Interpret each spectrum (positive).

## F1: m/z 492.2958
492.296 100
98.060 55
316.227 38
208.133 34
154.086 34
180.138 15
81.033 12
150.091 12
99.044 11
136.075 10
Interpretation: Composition C27H42NO7+; not identified further. May be an in-source fragment. (p = 1.00). It comes off at 8.0 min.
Peak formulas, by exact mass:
81.033 = C5H5O+
98.060 = C5H8NO+
99.044 = C5H7O2+
136.075 = C8H10NO+
150.091 = C9H12NO+
154.086 = C8H12NO2+
180.138 = C11H18NO+
208.133 = C12H18NO2+
316.227 = C20H30NO2+
492.296 = C27H42NO7+ precursor

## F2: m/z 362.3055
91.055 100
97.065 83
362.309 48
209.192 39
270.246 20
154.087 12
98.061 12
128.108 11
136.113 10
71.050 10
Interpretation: Composition C23H40NO2+; not identified further. Class: Benzene and substituted derivatives. (p = 1.00). It comes off at 8.0 min.
Peak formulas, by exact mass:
71.050 = C4H7O+
91.055 = C7H7+
97.065 = C6H9O+
98.061 = C5H8NO+
128.108 = C7H14NO+
136.113 = C9H14N+
154.087 = C8H12NO2+
362.309 = C23H40NO2+ precursor

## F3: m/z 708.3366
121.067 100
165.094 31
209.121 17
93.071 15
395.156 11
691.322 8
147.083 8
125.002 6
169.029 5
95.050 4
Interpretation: No confident match or formula. It comes off at 8.1 min.

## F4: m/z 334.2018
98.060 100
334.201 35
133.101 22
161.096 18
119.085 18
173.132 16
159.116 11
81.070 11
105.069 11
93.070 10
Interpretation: Composition C19H28NO4+; not identified further. (p = 1.00). It comes off at 8.1 min.
Peak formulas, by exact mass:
81.070 = C6H9+
93.070 = C7H9+
98.060 = C5H8NO+
105.069 = C8H9+
119.085 = C9H11+
133.101 = C10H13+
159.116 = C12H15+
161.096 = C11H13O+
173.132 = C13H17+
334.201 = C19H28NO4+ precursor

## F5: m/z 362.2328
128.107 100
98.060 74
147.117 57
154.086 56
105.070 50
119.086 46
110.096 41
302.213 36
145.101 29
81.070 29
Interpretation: Composition C21H32NO4+; not identified further. (p = 1.00). It comes off at 8.1 min.
Peak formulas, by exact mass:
81.070 = C6H9+
98.060 = C5H8NO+
105.070 = C8H9+
110.096 = C7H12N+
119.086 = C9H11+
128.107 = C7H14NO+
145.101 = C11H13+
147.117 = C11H15+
154.086 = C8H12NO2+

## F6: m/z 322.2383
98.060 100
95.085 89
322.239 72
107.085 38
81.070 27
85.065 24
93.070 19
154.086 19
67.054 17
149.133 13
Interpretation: C19H32NO3+; most likely C19H31NO3 as [M+H]+. No structure assigned. (p = 0.83). It comes off at 8.1 min.
Peak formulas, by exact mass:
67.054 = C5H7+
81.070 = C6H9+
85.065 = C5H9O+
93.070 = C7H9+
95.085 = C7H11+
98.060 = C5H8NO+
107.085 = C8H11+
149.133 = C11H17+
154.086 = C8H12NO2+
322.239 = C19H32NO3+ precursor

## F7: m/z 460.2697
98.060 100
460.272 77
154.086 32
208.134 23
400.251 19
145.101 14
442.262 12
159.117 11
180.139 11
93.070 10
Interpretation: Composition C26H38NO6+; not identified further. (p = 1.00). It comes off at 8.1 min.
Peak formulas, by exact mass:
93.070 = C7H9+
98.060 = C5H8NO+
145.101 = C11H13+
154.086 = C8H12NO2+
159.117 = C12H15+
180.139 = C11H18NO+
208.134 = C12H18NO2+
460.272 = C26H38NO6+ precursor

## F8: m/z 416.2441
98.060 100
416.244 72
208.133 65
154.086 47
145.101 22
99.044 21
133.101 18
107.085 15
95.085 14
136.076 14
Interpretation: Tentative composition C24H34NO5+. (p = 0.80). It comes off at 8.2 min.
Peak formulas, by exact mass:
95.085 = C7H11+
98.060 = C5H8NO+
99.044 = C5H7O2+
107.085 = C8H11+
133.101 = C10H13+
136.076 = C8H10NO+
145.101 = C11H13+
154.086 = C8H12NO2+
208.133 = C12H18NO2+
416.244 = C24H34NO5+ precursor

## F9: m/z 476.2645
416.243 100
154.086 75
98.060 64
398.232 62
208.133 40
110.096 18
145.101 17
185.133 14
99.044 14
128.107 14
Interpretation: C26H38NO7+; most likely C26H37NO7 as [M+H]+. No structure assigned. (p = 0.86). It comes off at 8.2 min.
Peak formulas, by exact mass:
98.060 = C5H8NO+
99.044 = C5H7O2+
110.096 = C7H12N+
128.107 = C7H14NO+
145.101 = C11H13+
154.086 = C8H12NO2+
185.133 = C14H17+
208.133 = C12H18NO2+
398.232 = C24H32NO4+ (loss of C2H6O3)
416.243 = C24H34NO5+ (loss of C2H4O2)

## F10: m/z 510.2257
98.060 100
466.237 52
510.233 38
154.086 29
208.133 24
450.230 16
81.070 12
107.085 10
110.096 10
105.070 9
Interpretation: Composition C27H37KNO6+; not identified further. Another ion of the same compound would help confirm this. (p = 0.91). It comes off at 8.2 min.
Peak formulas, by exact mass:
81.070 = C6H9+
98.060 = C5H8NO+
105.070 = C8H9+
107.085 = C8H11+
110.096 = C7H12N+
154.086 = C8H12NO2+
208.133 = C12H18NO2+
466.237 = C26H37KNO4+ (loss of CO2)

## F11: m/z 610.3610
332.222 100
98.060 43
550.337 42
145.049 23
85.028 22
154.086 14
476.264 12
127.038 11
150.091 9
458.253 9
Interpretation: Composition C32H52NO10+; not identified further. (p = 0.98). It comes off at 8.2 min.
Peak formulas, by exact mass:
85.028 = C4H5O2+
98.060 = C5H8NO+
127.038 = C6H7O3+
145.049 = C6H9O4+
150.091 = C9H12NO+
154.086 = C8H12NO2+
332.222 = C20H30NO3+
476.264 = C26H38NO7+
550.337 = C30H48NO8+ (loss of C2H4O2)

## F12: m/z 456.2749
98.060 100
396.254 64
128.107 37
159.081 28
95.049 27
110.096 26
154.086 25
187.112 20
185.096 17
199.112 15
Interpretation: Composition C27H38NO5+; not identified further. (p = 1.00). It comes off at 8.2 min.
Peak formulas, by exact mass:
95.049 = C6H7O+
98.060 = C5H8NO+
110.096 = C7H12N+
128.107 = C7H14NO+
154.086 = C8H12NO2+
159.081 = C11H11O+
185.096 = C13H13O+
187.112 = C13H15O+
199.112 = C14H15O+
396.254 = C25H34NO3+ (loss of C2H4O2)

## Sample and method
Source: Burkholderia
Acquired on: Orbitrap ID-X
This injection: extract: butanol; method: Orbitrap ID-X LC-MS/MS; medium: M9
Project: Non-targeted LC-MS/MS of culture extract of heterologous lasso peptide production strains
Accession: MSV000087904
